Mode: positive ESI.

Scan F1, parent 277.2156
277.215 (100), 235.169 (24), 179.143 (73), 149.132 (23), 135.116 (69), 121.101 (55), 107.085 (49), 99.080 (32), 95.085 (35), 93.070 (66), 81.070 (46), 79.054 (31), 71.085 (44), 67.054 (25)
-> Ion formula C18H29O2+; adduct and structure open. Eluted at 400 s.
Annotated peaks: 277.215 = C18H29O2+ (precursor); 235.169 = C15H23O2+ (loss of C3H6); 179.143 = C12H19O+ (loss of C6H10O); 149.132 = C11H17+; 135.116 = C10H15+; 121.101 = C9H13+; 107.085 = C8H11+; 99.080 = C6H11O+; 95.085 = C7H11+; 93.070 = C7H9+; 81.070 = C6H9+; 79.054 = C6H7+; 71.085 = C5H11+; 67.054 = C5H7+

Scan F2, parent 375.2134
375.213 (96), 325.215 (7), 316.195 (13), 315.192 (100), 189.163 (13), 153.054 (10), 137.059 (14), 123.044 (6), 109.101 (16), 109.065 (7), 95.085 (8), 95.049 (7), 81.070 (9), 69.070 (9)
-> Likely formula C20H32O5 ([M+Na]+, ion C20H32NaO5+). Eluted at 403 s.
Chance of each structure for C20H32O5 [M+Na]+: CC(=O)OC1C(O)C2C(C)(C)CCCC2(C)C2C(=O)CC(C)OC12C 0.09; 4-O-acetyl hygrophorone C12, CCCCCCCCCCCCC(=O)C1(O)C(=O)C=CC1OC(C)=O 0.05; not listed 0.86
Annotated peaks: 375.213 = C20H32NaO5+ (precursor); 315.192 = C18H28NaO3+ (loss of C2H4O2); 189.163 = C14H21+; 153.054 = C8H9O3+; 137.059 = C8H9O2+; 123.044 = C7H7O2+; 109.101 = C8H13+; 109.065 = C7H9O+; 95.085 = C7H11+; 95.049 = C6H7O+; 81.070 = C6H9+; 69.070 = C5H9+

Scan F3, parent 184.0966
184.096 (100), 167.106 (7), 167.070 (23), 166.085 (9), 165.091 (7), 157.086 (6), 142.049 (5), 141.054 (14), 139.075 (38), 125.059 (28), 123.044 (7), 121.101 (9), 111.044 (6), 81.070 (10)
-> Likely formula C9H13NO3 ([M+H]+, ion C9H14NO3+). Eluted at 404 s.
Chance of each structure for C9H13NO3 [M+H]+: 3-Aipta, CC(=O)C1=C(O)C(C(C)C)NC1=O 0.20; not listed 0.80
Annotated peaks: 184.096 = C9H14NO3+ (precursor); 167.070 = C9H11O3+ (loss of NH3); 166.085 = C9H12NO2+ (loss of H2O); 157.086 = C8H13O3+ (loss of HCN); 142.049 = C6H8NO3+ (loss of C3H6); 141.054 = C7H9O3+ (loss of C2H5N); 139.075 = C8H11O2+ (loss of CH3NO); 125.059 = C7H9O2+ (loss of C2H5NO); 123.044 = C7H7O2+ (loss of C2H7NO); 111.044 = C6H7O2+ (loss of C3H7NO); 81.070 = C6H9+

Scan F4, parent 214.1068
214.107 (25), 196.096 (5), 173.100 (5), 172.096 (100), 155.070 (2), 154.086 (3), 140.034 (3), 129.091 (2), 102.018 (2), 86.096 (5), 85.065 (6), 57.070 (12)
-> Ion formula C10H16NO4+; adduct and structure open. Eluted at 406 s.
Annotated peaks: 214.107 = C10H16NO4+ (precursor); 196.096 = C10H14NO3+ (loss of H2O); 172.096 = C8H14NO3+ (loss of C2H2O); 86.096 = C5H12N+; 85.065 = C5H9O+; 57.070 = C4H9+

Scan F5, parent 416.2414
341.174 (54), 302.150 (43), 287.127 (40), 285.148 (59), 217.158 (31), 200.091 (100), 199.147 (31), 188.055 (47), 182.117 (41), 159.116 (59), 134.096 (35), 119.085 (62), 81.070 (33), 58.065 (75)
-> Likely formula C24H33NO5 ([M+H]+, ion C24H34NO5+). Eluted at 406 s.
Annotated peaks: 341.174 = C21H25O4+ (loss of C3H9NO); 302.150 = C18H22O4+•; 287.127 = C17H19O4+; 285.148 = C18H21O3+; 217.158 = C15H21O+; 200.091 = C9H14NO4+; 199.147 = C15H19+; 188.055 = C7H10NO5+; 182.117 = C10H16NO2+; 159.116 = C12H15+; 134.096 = C9H12N+; 119.085 = C9H11+; 81.070 = C6H9+; 58.065 = C3H8N+

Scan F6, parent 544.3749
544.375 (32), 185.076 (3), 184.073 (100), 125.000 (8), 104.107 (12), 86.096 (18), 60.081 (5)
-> Ion formula C29H55NO6P+; adduct and structure open. Eluted at 408 s.
Chance of each structure for C29H55NO6P [M]+: CC1CC=CCCC=CCCCCCCCCCCCCC(OP(=O)(O)OCC[N+](C)(C)C)CC(=O)O1 0.11; not listed 0.89
Annotated peaks: 544.375 = C29H55NO6P+ (precursor); 184.073 = C5H15NO4P+; 125.000 = C2H6O4P+; 104.107 = C5H14NO+; 86.096 = C5H12N+; 60.081 = C3H10N+

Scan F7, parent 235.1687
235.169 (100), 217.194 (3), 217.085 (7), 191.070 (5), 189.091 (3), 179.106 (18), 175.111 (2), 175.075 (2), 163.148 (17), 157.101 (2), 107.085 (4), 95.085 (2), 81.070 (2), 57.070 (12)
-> Likely formula C15H22O2 ([M+H]+, ion C15H23O2+). Eluted at 409 s.
Chance of each structure for C15H22O2 [M+H]+: 3,5-Ditert-butyl-4-hydroxybenzaldehyde, CC(C)(C)c1cc(C=O)cc(C(C)(C)C)c1O 0.37; 3,5-Di-tert-butylsalicylaldehyde, CC(C)(C)c1cc(C=O)c(O)c(C(C)(C)C)c1 0.19; 3,5-Di-tert-butylbenzoic acid, CC(C)(C)c1cc(C(=O)O)cc(C(C)(C)C)c1 0.04; not listed 0.40
Annotated peaks: 235.169 = C15H23O2+ (precursor); 179.106 = C11H15O2+ (loss of C4H8); 175.111 = C12H15O+ (loss of C3H8O); 163.148 = C12H19+ (loss of C3H4O2); 157.101 = C12H13+ (loss of C3H10O2); 107.085 = C8H11+; 95.085 = C7H11+; 81.070 = C6H9+; 57.070 = C4H9+

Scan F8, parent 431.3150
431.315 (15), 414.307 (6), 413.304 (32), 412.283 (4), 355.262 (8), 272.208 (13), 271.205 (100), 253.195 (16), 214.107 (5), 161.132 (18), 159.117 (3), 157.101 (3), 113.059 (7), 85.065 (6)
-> Ion formula C27H43O4+; adduct and structure open. Likely class: Steroids and steroid derivatives. Eluted at 410 s.
Annotated peaks: 431.315 = C27H43O4+ (precursor); 413.304 = C27H41O3+ (loss of H2O); 355.262 = C24H35O2+ (loss of C3H8O2); 271.205 = C19H27O+; 253.195 = C19H25+; 161.132 = C12H17+; 113.059 = C6H9O2+; 85.065 = C5H9O+

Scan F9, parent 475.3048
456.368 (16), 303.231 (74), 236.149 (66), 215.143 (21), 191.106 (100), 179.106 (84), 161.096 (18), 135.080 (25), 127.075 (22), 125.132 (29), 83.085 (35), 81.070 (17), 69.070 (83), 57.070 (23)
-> Ion formula C28H43O6+; adduct and structure open. Likely class: Prenol lipids. Eluted at 411 s.
Annotated peaks: 303.231 = C20H31O2+; 215.143 = C15H19O+; 191.106 = C12H15O2+; 179.106 = C11H15O2+; 161.096 = C11H13O+; 135.080 = C9H11O+; 127.075 = C7H11O2+; 125.132 = C9H17+; 83.085 = C6H11+; 81.070 = C6H9+; 69.070 = C5H9+; 57.070 = C4H9+

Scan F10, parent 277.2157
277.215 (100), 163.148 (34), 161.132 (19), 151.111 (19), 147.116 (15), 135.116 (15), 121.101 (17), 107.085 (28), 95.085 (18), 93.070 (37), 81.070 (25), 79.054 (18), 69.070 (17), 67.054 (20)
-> Ion formula C18H29O2+; adduct and structure open. Eluted at 411 s.
Annotated peaks: 277.215 = C18H29O2+ (precursor); 163.148 = C12H19+; 161.132 = C12H17+; 151.111 = C10H15O+; 147.116 = C11H15+; 135.116 = C10H15+; 121.101 = C9H13+; 107.085 = C8H11+; 95.085 = C7H11+; 93.070 = C7H9+; 81.070 = C6H9+; 79.054 = C6H7+; 69.070 = C5H9+; 67.054 = C5H7+

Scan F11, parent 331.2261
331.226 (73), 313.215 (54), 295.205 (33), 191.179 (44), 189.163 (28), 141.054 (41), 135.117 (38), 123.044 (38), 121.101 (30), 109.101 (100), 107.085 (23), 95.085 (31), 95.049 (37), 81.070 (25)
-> Likely formula C21H30O3 ([M+H]+, ion C21H31O3+). Likely class: Prenol lipids. Eluted at 412 s.
Annotated peaks: 331.226 = C21H31O3+ (precursor); 313.215 = C21H29O2+ (loss of H2O); 295.205 = C21H27O+ (loss of 2 H2O); 191.179 = C14H23+; 189.163 = C14H21+; 141.054 = C7H9O3+; 135.117 = C10H15+; 123.044 = C7H7O2+; 121.101 = C9H13+; 109.101 = C8H13+; 107.085 = C8H11+; 95.085 = C7H11+; 95.049 = C6H7O+; 81.070 = C6H9+

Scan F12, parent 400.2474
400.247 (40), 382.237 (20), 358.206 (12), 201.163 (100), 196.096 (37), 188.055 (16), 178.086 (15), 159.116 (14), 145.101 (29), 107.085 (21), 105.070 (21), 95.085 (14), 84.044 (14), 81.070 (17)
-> C24H33NO4, [M+H]+: Altersetin or an isomer (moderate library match). CC=CC=CC1C=CC2CC(C)CCC2C1(C)C(O)=C1C(=O)C(C(C)O)N=C1O The isomer CC=CC=CC1C=CC2CC(C)CCC2C1(C)C(=O)c1c(O)[nH]c(C(C)O)c1O fits about as well. Class: Pyrrolines. Eluted at 412 s.
Annotated peaks: 400.247 = C24H34NO4+ (precursor); 382.237 = C24H32NO3+ (loss of H2O); 201.163 = C15H21+; 196.096 = C10H14NO3+; 178.086 = C10H12NO2+; 159.116 = C12H15+; 145.101 = C11H13+; 107.085 = C8H11+; 105.070 = C8H9+; 95.085 = C7H11+; 84.044 = C4H6NO+; 81.070 = C6H9+

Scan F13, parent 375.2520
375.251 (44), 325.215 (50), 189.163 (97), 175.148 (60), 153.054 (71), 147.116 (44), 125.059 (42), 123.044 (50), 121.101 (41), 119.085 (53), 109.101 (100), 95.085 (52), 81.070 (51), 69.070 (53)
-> Ion formula C23H35O4+; adduct and structure open. Likely class: Prenol lipids. Eluted at 414 s.
Annotated peaks: 375.251 = C23H35O4+ (precursor); 325.215 = C22H29O2+ (loss of CH6O2); 189.163 = C14H21+; 175.148 = C13H19+; 153.054 = C8H9O3+; 147.116 = C11H15+; 125.059 = C7H9O2+; 123.044 = C7H7O2+; 121.101 = C9H13+; 119.085 = C9H11+; 109.101 = C8H13+; 95.085 = C7H11+; 81.070 = C6H9+; 69.070 = C5H9+

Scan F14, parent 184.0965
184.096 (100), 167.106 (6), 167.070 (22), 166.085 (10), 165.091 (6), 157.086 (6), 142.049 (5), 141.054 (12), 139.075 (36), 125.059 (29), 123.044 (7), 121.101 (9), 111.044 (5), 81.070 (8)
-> Likely formula C9H13NO3 ([M+H]+, ion C9H14NO3+). Eluted at 415 s.
Chance of each structure for C9H13NO3 [M+H]+: 3-Aipta, CC(=O)C1=C(O)C(C(C)C)NC1=O 0.20; not listed 0.80
Annotated peaks: 184.096 = C9H14NO3+ (precursor); 167.070 = C9H11O3+ (loss of NH3); 166.085 = C9H12NO2+ (loss of H2O); 157.086 = C8H13O3+ (loss of HCN); 142.049 = C6H8NO3+ (loss of C3H6); 141.054 = C7H9O3+ (loss of C2H5N); 139.075 = C8H11O2+ (loss of CH3NO); 125.059 = C7H9O2+ (loss of C2H5NO); 123.044 = C7H7O2+ (loss of C2H7NO); 111.044 = C6H7O2+ (loss of C3H7NO); 81.070 = C6H9+

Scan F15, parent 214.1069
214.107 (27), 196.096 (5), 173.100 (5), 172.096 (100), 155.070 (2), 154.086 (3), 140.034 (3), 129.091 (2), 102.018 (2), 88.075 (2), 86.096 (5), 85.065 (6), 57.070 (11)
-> Ion formula C10H16NO4+; adduct and structure open. Eluted at 417 s.
Annotated peaks: 214.107 = C10H16NO4+ (precursor); 196.096 = C10H14NO3+ (loss of H2O); 172.096 = C8H14NO3+ (loss of C2H2O); 86.096 = C5H12N+; 85.065 = C5H9O+; 57.070 = C4H9+

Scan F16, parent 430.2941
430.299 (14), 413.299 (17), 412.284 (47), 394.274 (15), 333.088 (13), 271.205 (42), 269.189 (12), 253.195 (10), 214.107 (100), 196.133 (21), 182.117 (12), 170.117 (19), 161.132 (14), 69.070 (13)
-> Likely formula C26H39NO4 ([M+H]+, ion C26H40NO4+). Eluted at 419 s.
Chance of each structure for C26H39NO4 [M+H]+: CCC(C)c1c(O)c(C(=O)C2C3C(C)CC(C)CC3C=CC2C2(C)OC2C)c(O)n1C 0.45; CC(C)CC1C(=O)C(=C(O)C2C3C(C)CC(C)CC3C=CC2C2(C)OC2C)C(=O)N1C 0.15; C=C(C(C)O)C1C=CC2CC(C)CC(C)C2C1C(O)=C1C(=O)C(C(C)CC)N(C)C1=O 0.10; CCC(C)C1C(=O)C2(C(=O)C3C4C(C)CC(C)CC4C=CC3C(C)(O)C2C)C(=O)N1C 0.09; not listed 0.21
Annotated peaks: 430.299 = C26H40NO4+ (precursor); 412.284 = C26H38NO3+ (loss of H2O); 394.274 = C26H36NO2+ (loss of 2 H2O); 271.205 = C19H27O+; 269.189 = C19H25O+; 253.195 = C19H25+; 214.107 = C10H16NO4+; 196.133 = C11H18NO2+; 182.117 = C10H16NO2+; 170.117 = C9H16NO2+; 161.132 = C12H17+; 69.070 = C5H9+

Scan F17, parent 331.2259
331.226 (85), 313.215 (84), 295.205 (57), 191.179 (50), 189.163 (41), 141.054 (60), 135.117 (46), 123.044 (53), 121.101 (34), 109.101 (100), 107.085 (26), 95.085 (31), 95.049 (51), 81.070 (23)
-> Ion formula C21H31O3+; adduct and structure open. Likely class: Prenol lipids. Eluted at 423 s.
Annotated peaks: 331.226 = C21H31O3+ (precursor); 313.215 = C21H29O2+ (loss of H2O); 295.205 = C21H27O+ (loss of 2 H2O); 191.179 = C14H23+; 189.163 = C14H21+; 141.054 = C7H9O3+; 135.117 = C10H15+; 123.044 = C7H7O2+; 121.101 = C9H13+; 109.101 = C8H13+; 107.085 = C8H11+; 95.085 = C7H11+; 95.049 = C6H7O+; 81.070 = C6H9+

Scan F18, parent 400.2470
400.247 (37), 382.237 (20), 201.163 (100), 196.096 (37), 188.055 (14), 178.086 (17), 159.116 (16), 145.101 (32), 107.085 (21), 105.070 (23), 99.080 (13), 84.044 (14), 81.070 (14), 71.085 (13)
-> [M+H]+ of C24H33NO4. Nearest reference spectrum Altersetin, CC=CC=CC1C=CC2CC(C)CCC2C1(C)C(O)=C1C(=O)C(C(C)O)N=C1O; the fit is partial, so an isomer is as likely. Ambiguous: CC=CC=CC1C=CC2CC(C)CCC2C1(C)C(=O)c1c(O)[nH]c(C(C)O)c1O fits too. Compound class: Pyrrolines. Eluted at 423 s.
Annotated peaks: 400.247 = C24H34NO4+ (precursor); 382.237 = C24H32NO3+ (loss of H2O); 201.163 = C15H21+; 196.096 = C10H14NO3+; 178.086 = C10H12NO2+; 159.116 = C12H15+; 145.101 = C11H13+; 107.085 = C8H11+; 105.070 = C8H9+; 84.044 = C4H6NO+; 81.070 = C6H9+

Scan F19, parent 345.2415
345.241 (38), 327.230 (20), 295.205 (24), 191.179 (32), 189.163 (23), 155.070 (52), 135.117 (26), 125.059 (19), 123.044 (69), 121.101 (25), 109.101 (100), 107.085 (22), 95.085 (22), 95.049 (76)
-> Ion formula C22H33O3+; adduct and structure open. Likely class: Prenol lipids. Eluted at 424 s.
Annotated peaks: 345.241 = C22H33O3+ (precursor); 327.230 = C22H31O2+ (loss of H2O); 295.205 = C21H27O+ (loss of CH6O2); 191.179 = C14H23+; 189.163 = C14H21+; 155.070 = C8H11O3+; 135.117 = C10H15+; 125.059 = C7H9O2+; 123.044 = C7H7O2+; 121.101 = C9H13+; 109.101 = C8H13+; 107.085 = C8H11+; 95.085 = C7H11+; 95.049 = C6H7O+

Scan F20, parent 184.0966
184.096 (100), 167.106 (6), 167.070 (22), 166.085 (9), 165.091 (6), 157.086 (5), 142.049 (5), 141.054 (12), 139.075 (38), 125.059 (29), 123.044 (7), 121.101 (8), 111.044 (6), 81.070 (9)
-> Ion formula C9H14NO3+; adduct and structure open. Eluted at 425 s.
Annotated peaks: 184.096 = C9H14NO3+ (precursor); 167.070 = C9H11O3+ (loss of NH3); 166.085 = C9H12NO2+ (loss of H2O); 157.086 = C8H13O3+ (loss of HCN); 142.049 = C6H8NO3+ (loss of C3H6); 141.054 = C7H9O3+ (loss of C2H5N); 139.075 = C8H11O2+ (loss of CH3NO); 125.059 = C7H9O2+ (loss of C2H5NO); 123.044 = C7H7O2+ (loss of C2H7NO); 111.044 = C6H7O2+ (loss of C3H7NO); 81.070 = C6H9+

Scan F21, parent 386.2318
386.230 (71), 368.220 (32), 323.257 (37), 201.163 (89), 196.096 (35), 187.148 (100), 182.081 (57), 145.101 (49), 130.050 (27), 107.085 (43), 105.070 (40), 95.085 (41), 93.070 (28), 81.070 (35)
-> Ion formula C23H32NO4+; adduct and structure open. Eluted at 426 s.
Annotated peaks: 386.230 = C23H32NO4+ (precursor); 368.220 = C23H30NO3+ (loss of H2O); 201.163 = C15H21+; 196.096 = C10H14NO3+; 187.148 = C14H19+; 182.081 = C9H12NO3+; 145.101 = C11H13+; 130.050 = C5H8NO3+; 107.085 = C8H11+; 105.070 = C8H9+; 95.085 = C7H11+; 93.070 = C7H9+; 81.070 = C6H9+

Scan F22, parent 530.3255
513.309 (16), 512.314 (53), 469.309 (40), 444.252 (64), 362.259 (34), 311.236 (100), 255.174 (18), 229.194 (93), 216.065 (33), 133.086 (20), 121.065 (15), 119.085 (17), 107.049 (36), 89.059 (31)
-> Likely formula C34H43NO4 ([M+H]+, ion C34H44NO4+). Eluted at 427 s.
Annotated peaks: 512.314 = C34H42NO3+ (loss of H2O); 469.309 = C33H41O2+ (loss of CH3NO2); 444.252 = C29H34NO3+ (loss of C5H10O); 362.259 = C26H34O+•; 311.236 = C22H31O+; 255.174 = C18H23O+; 229.194 = C17H25+; 216.065 = C12H10NO3+; 121.065 = C8H9O+; 119.085 = C9H11+; 107.049 = C7H7O+

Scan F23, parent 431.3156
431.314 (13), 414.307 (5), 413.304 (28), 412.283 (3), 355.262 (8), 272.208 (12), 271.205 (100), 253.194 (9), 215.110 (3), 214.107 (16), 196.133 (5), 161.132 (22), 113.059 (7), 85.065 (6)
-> Likely formula C27H42O4 ([M+H]+, ion C27H43O4+). Likely class: Steroids and steroid derivatives. Eluted at 429 s.
Annotated peaks: 431.314 = C27H43O4+ (precursor); 413.304 = C27H41O3+ (loss of H2O); 355.262 = C24H35O2+ (loss of C3H8O2); 271.205 = C19H27O+; 253.194 = C19H25+; 161.132 = C12H17+; 113.059 = C6H9O2+; 85.065 = C5H9O+

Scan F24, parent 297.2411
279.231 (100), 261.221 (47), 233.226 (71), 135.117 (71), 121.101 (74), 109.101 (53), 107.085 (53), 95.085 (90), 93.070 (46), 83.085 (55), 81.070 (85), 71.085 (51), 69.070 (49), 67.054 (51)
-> Ion formula C18H33O3+; adduct and structure open. Eluted at 430 s.
Annotated peaks: 279.231 = C18H31O2+ (loss of H2O); 261.221 = C18H29O+ (loss of 2 H2O); 233.226 = C17H29+ (loss of CH2O2 + H2O); 135.117 = C10H15+; 121.101 = C9H13+; 109.101 = C8H13+; 107.085 = C8H11+; 95.085 = C7H11+; 93.070 = C7H9+; 83.085 = C6H11+; 81.070 = C6H9+; 71.085 = C5H11+; 69.070 = C5H9+; 67.054 = C5H7+

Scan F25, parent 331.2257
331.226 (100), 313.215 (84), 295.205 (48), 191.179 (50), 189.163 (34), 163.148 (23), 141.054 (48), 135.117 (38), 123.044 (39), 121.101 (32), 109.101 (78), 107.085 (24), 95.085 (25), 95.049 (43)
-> Ion formula C21H31O3+; adduct and structure open. Likely class: Prenol lipids. Eluted at 433 s.
Annotated peaks: 331.226 = C21H31O3+ (precursor); 313.215 = C21H29O2+ (loss of H2O); 295.205 = C21H27O+ (loss of 2 H2O); 191.179 = C14H23+; 189.163 = C14H21+; 163.148 = C12H19+; 141.054 = C7H9O3+; 135.117 = C10H15+; 123.044 = C7H7O2+; 121.101 = C9H13+; 109.101 = C8H13+; 107.085 = C8H11+; 95.085 = C7H11+; 95.049 = C6H7O+

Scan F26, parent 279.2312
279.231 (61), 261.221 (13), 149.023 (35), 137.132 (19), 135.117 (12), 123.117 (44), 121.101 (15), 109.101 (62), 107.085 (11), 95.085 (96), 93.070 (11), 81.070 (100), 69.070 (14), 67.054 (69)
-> Ion formula C18H31O2+; adduct and structure open. Likely class: Fatty Acyls. Eluted at 433 s.
Annotated peaks: 279.231 = C18H31O2+ (precursor); 261.221 = C18H29O+ (loss of H2O); 137.132 = C10H17+; 135.117 = C10H15+; 123.117 = C9H15+; 121.101 = C9H13+; 109.101 = C8H13+; 107.085 = C8H11+; 95.085 = C7H11+; 93.070 = C7H9+; 81.070 = C6H9+; 69.070 = C5H9+; 67.054 = C5H7+

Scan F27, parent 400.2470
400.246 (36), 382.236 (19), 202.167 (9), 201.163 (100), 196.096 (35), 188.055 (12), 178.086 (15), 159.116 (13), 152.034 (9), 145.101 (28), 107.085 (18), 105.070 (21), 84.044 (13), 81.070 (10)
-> [M+H]+, C24H33NO4, C12C=CC(C=CC=CC)C(C)(C(O)=C3C(=O)C(C(C)O)N=C3O)C1CCC(C)C2, Altersetin [level 2] Could also be CC=CC=CC1C=CC2CC(C)CCC2C1(C)C(=O)c1c(O)[nH]c(C(C)O)c1O. Class: Pyrrolines. Eluted at 434 s.
Annotated peaks: 400.246 = C24H34NO4+ (precursor); 382.236 = C24H32NO3+ (loss of H2O); 201.163 = C15H21+; 196.096 = C10H14NO3+; 178.086 = C10H12NO2+; 159.116 = C12H15+; 152.034 = C7H6NO3+; 145.101 = C11H13+; 107.085 = C8H11+; 105.070 = C8H9+; 84.044 = C4H6NO+; 81.070 = C6H9+

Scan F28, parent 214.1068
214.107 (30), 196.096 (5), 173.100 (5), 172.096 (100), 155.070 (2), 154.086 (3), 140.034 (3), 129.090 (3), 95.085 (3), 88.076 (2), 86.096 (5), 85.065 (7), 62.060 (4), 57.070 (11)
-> Ion formula C10H16NO4+; adduct and structure open. May be an in-source fragment. Eluted at 435 s.
Annotated peaks: 214.107 = C10H16NO4+ (precursor); 196.096 = C10H14NO3+ (loss of H2O); 172.096 = C8H14NO3+ (loss of C2H2O); 86.096 = C5H12N+; 85.065 = C5H9O+; 57.070 = C4H9+

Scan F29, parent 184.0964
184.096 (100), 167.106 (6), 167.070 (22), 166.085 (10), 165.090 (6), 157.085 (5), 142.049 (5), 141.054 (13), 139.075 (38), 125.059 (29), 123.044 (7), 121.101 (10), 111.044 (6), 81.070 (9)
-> Ion formula C9H14NO3+; adduct and structure open. Eluted at 437 s.
Annotated peaks: 184.096 = C9H14NO3+ (precursor); 167.070 = C9H11O3+ (loss of NH3); 166.085 = C9H12NO2+ (loss of H2O); 157.085 = C8H13O3+ (loss of HCN); 142.049 = C6H8NO3+ (loss of C3H6); 141.054 = C7H9O3+ (loss of C2H5N); 139.075 = C8H11O2+ (loss of CH3NO); 125.059 = C7H9O2+ (loss of C2H5NO); 123.044 = C7H7O2+ (loss of C2H7NO); 111.044 = C6H7O2+ (loss of C3H7NO); 81.070 = C6H9+

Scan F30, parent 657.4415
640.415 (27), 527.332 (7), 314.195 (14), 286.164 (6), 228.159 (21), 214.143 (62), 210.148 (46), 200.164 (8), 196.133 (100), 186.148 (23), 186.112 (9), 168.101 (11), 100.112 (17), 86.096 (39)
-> Likely formula C33H57N3O9 ([M+NH4]+, ion C33H61N4O9+). Likely class: Peptidomimetics. Eluted at 441 s.
Chance of each structure for C33H57N3O9 [M+NH4]+: Enniatin B, CC(C)C1OC(=O)C(C(C)C)N(C)C(=O)C(C(C)C)OC(=O)C(C(C)C)N(C)C(=O)C(C(C)C)OC(=O)C(C(C)C)N(C)C1=O 0.13; CCC(C)C1C(=O)OC(C(C)C)C(=O)N(C)C(C(C)C)C(=O)OC(C(C)C)C(=O)N(C)C(CC)C(=O)OC(C(C)C)C(=O)N1C (in silico) 0.04; CCC(C)C1C(=O)OC(C(C)C)C(=O)N(C)C(C(C)CC)C(=O)OC(C(C)C)C(=O)N(C)C(C)C(=O)OC(C(C)C)C(=O)N1C 0.04; not listed 0.79
Annotated peaks: 640.415 = C33H58N3O9+ (loss of NH3); 527.332 = C27H47N2O8+; 314.195 = C16H28NO5+; 286.164 = C14H24NO5+; 228.159 = C12H22NO3+; 214.143 = C11H20NO3+; 210.148 = C12H20NO2+; 200.164 = C11H22NO2+; 196.133 = C11H18NO2+; 186.148 = C10H20NO2+; 186.112 = C9H16NO3+; 168.101 = C9H14NO2+; 100.112 = C6H14N+; 86.096 = C5H12N+

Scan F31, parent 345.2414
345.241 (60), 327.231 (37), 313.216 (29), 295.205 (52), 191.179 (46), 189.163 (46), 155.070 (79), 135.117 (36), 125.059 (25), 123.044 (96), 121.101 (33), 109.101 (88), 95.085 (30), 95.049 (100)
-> Ion formula C22H33O3+; adduct and structure open. Likely class: Prenol lipids. Eluted at 445 s.
Annotated peaks: 345.241 = C22H33O3+ (precursor); 327.231 = C22H31O2+ (loss of H2O); 313.216 = C21H29O2+ (loss of CH4O); 295.205 = C21H27O+ (loss of CH6O2); 191.179 = C14H23+; 189.163 = C14H21+; 155.070 = C8H11O3+; 135.117 = C10H15+; 125.059 = C7H9O2+; 123.044 = C7H7O2+; 121.101 = C9H13+; 109.101 = C8H13+; 95.085 = C7H11+; 95.049 = C6H7O+

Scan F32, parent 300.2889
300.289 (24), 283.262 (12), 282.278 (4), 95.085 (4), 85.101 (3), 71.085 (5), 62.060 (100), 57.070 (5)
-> [M+H]+, C18H37NO2, CCCCCCCCCCCCCCCC(=O)NCCO, Palmitoylethanolamide [level 2] The spectrum does not place double bonds or branches. Compound class: Organic acids and derivatives > Carboximidic acids and derivatives. Eluted at 446 s.
Annotated peaks: 300.289 = C18H38NO2+ (precursor); 283.262 = C18H35O2+ (loss of NH3); 282.278 = C18H36NO+ (loss of H2O); 95.085 = C7H11+; 85.101 = C6H13+; 71.085 = C5H11+; 62.060 = C2H8NO+; 57.070 = C4H9+

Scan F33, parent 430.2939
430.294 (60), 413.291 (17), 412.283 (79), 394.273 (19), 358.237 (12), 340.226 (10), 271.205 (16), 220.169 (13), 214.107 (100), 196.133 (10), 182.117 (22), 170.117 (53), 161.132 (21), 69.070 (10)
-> Level 2: C26H39NO4 | [M+H]+ | CCC(C)c1c(O)c(C(=O)C2C3C(C)CC(C)CC3C=CC2C2(C)OC2C)c(O)n1C. Eluted at 447 s.
Annotated peaks: 430.294 = C26H40NO4+ (precursor); 412.283 = C26H38NO3+ (loss of H2O); 394.273 = C26H36NO2+ (loss of 2 H2O); 358.237 = C22H32NO3+ (*C1C=CC2CC(C)CC(C)C2C1C(=O)c1c(O)c(C(C)CC)n(C)c1O); 340.226 = C22H30NO2+ (loss of C4H10O2); 214.107 = C10H16NO4+; 196.133 = C11H18NO2+; 182.117 = C10H16NO2+; 170.117 = C9H16NO2+ (*c1c(O)c(C(C)CC)n(C)c1O); 161.132 = C12H17+; 69.070 = C5H9+

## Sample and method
MS platform: Q Exactive
Study design: Nearly 200 Alternaria isolates from a citizen-science soil collection were cultured in duplicate on Cheerios solid medium and extracted with ethyl acetate. LC-MS/MS profiling was used to assess chemical feature and scaffold diversity across ITS-based clades.
Sample: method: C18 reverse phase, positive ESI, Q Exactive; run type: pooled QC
Data set: Chemical and Genetic Fungal Diversity
